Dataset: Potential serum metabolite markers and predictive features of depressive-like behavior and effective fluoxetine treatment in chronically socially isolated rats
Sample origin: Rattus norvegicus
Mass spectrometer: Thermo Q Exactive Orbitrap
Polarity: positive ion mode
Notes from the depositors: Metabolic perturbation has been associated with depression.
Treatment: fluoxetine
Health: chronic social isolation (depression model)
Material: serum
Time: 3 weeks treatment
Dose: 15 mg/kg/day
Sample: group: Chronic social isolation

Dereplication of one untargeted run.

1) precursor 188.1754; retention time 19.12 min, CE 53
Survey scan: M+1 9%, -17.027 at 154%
strong (>30%): 100.0760 [C5H10NO+ (loss of C4H12N2)] 72.0811 [C4H10N+ (loss of C5H12N2O)]
medium (5-30%): 188.1772 [C9H22N3O+ (precursor)] 62.0133
-> Likely formula C9H21N3O ([M+H]+, ion C9H22N3O+).
Structure candidates for C9H21N3O [M+H]+, most likely first: N1-Acetylspermidine, CC(=O)NCCCNCCCCN 16%; not listed 84%

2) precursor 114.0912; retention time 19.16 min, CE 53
strong (>30%): 114.0916 [C6H12NO+ (precursor)]
medium (5-30%): 72.0445 [C3H6NO+ (loss of C3H6)] 68.0500 [C4H6N+ (loss of C2H6O)] 56.0170
-> Ion formula C6H12NO+; adduct and structure open.

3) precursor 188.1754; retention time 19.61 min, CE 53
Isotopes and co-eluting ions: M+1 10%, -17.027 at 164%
strong (>30%): 188.1760 [C9H22N3O+ (precursor)] 171.1498 [C9H19N2O+ (loss of NH3)] 152.9948 114.0922 [C6H12NO+ (loss of C3H10N2)] 110.8460 91.9502 90.9816 84.0811 [C5H10N+ (loss of C4H12N2O)] 72.0810 [C4H10N+ (loss of C5H12N2O)] 58.0654 [C3H8N+ (loss of C6H14N2O)]
medium (5-30%): 53.9258
-> Likely formula C9H21N3O ([M+H]+, ion C9H22N3O+). Likely class: Carboximidic acids and derivatives.

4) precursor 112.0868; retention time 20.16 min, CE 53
strong (>30%): 95.0607 [C5H7N2+ (loss of NH3)]
medium (5-30%): 112.0873 [C5H10N3+ (precursor)] 100.1081 96.0446 95.0244 84.0811 83.0604 [C4H7N2+ (loss of CH3N)] 71.0129 68.0499 [C4H6N+ (loss of CH4N2)]
-> Likely formula C5H9N3 ([M+H]+, ion C5H10N3+).
Structure candidates for C5H9N3 [M+H]+, most likely first: Histamine, NCCc1c[nH]cn1 38%; not listed 62%

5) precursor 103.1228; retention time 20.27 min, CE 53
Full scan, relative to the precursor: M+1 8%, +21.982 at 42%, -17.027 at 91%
strong (>30%): 72.0811 [C4H10N+ (loss of CH5N)] 58.0656 [C3H8N+ (loss of C2H7N)]
medium (5-30%): 70.0655 60.0812 [C3H10N+ (loss of C2H5N)] 56.9027
-> Likely formula C5H14N2 ([M+H]+, ion C5H15N2+). Likely class: Organonitrogen compounds.

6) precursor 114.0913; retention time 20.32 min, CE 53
strong (>30%): 114.0916 [C6H12NO+ (precursor)]
medium (5-30%): 79.0545 [C6H7+ (loss of H2O + NH3)] 68.0498 [C4H6N+ (loss of C2H6O)] 66.8901
-> Ion formula C6H12NO+; adduct and structure open.
Structure candidates for C6H11NO [M+H]+, most likely first: 8-oxa-3-azabicyclo[3.2.1]octane, C1CC2CNCC1O2 12%; 7-oxabicyclo[2.2.1]heptan-2-amine, NC1CC2CCC1O2 8%; 3-oxa-8-azabicyclo[3.2.1]octane, C1CC2COCC1N2 7%; not listed 73%

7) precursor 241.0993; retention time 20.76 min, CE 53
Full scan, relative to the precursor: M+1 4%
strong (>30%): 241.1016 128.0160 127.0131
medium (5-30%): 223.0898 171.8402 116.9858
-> No annotation.

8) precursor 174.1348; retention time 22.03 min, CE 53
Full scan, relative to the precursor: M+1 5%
strong (>30%): 70.0655 [C4H8N+ (loss of C2H8N4O)]
medium (5-30%): 174.1353 [C6H16N5O+ (precursor)] 129.9668 115.0870 [C5H11N2O+ (loss of CH5N3)] 98.0602 60.0562
weak (<5%): 52.9786
-> Likely formula C6H15N5O ([M+H]+, ion C6H16N5O+).
Structure candidates for C6H15N5O [M+H]+, most likely first: 2-amino-5-carbamimidamidopentanimidic acid, N=C(N)NCCCC(N)C(N)=O 44%; not listed 56%

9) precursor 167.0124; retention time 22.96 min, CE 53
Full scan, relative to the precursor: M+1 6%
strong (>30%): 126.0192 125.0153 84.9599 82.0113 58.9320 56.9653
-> Not annotated.

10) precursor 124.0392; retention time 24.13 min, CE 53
strong (>30%): 124.0400 [C6H6NO2+ (precursor)] 96.0447 [C5H6NO+ (loss of CO)] 80.0497 [C5H6N+ (loss of CO2)]
medium (5-30%): 92.8713 77.0918 53.0390 [C4H5+ (loss of C2HNO2)]
-> Likely formula C6H5NO2 ([M+H]+, ion C6H6NO2+).
Structure candidates for C6H5NO2 [M+H]+, most likely first: nicotinic acid, O=C(O)c1cccnc1 47%; Isonicotinic acid, O=C(O)c1ccncc1 27%; not listed 26%

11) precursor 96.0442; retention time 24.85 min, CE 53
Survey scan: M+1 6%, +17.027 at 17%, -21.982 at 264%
strong (>30%): 96.0446 [C5H6NO+ (precursor)] 79.0419 [C5H5N+•]
medium (5-30%): 68.0497 [C4H6N+ (loss of CO)] 59.9159 55.0377
-> Ion formula C5H6NO+; adduct and structure open. Possibly formed in the source.

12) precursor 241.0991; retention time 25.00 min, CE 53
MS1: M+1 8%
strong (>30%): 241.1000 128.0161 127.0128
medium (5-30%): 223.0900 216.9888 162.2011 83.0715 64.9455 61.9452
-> No confident match or formula.

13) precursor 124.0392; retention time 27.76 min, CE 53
strong (>30%): 124.0398 [C6H6NO2+ (precursor)] 96.0450 [C5H6NO+ (loss of CO)] 91.9523 80.0498 [C5H6N+ (loss of CO2)]
medium (5-30%): 119.1559
-> Likely formula C6H5NO2 ([M+H]+, ion C6H6NO2+). Likely class: Pyridines and derivatives.
Structure candidates for C6H5NO2 [M+H]+, most likely first: nicotinic acid, O=C(O)c1cccnc1 48%; Isonicotinic acid, O=C(O)c1ccncc1 20%; not listed 32%

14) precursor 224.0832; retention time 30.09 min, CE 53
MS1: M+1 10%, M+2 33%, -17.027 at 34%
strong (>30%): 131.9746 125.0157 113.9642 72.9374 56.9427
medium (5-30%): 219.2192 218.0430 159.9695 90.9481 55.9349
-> No confident match or formula.

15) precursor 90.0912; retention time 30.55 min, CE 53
strong (>30%): 90.0917 [C4H12NO+ (precursor)] 72.0811 [C4H10N+ (loss of H2O)]
medium (5-30%): 71.9929 70.0653
-> Likely formula C4H11NO ([M+H]+, ion C4H12NO+).
Structure candidates for C4H11NO [M+H]+, most likely first: Dimethylethanolamine, CN(C)CCO 41%; 2-(ethylamino)ethanol, CCNCCO 10%; propan-2-yloxymethanamine, CC(C)OCN 4%; not listed 45%

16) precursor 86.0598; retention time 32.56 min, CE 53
strong (>30%): 86.0603 [C4H8NO+ (precursor)] 58.0655 [C3H8N+ (loss of CO)]
medium (5-30%): 76.9557 71.0731 57.0578 56.0497 [C3H6N+ (loss of CH2O)]
-> Likely formula C4H7NO ([M+H]+, ion C4H8NO+).
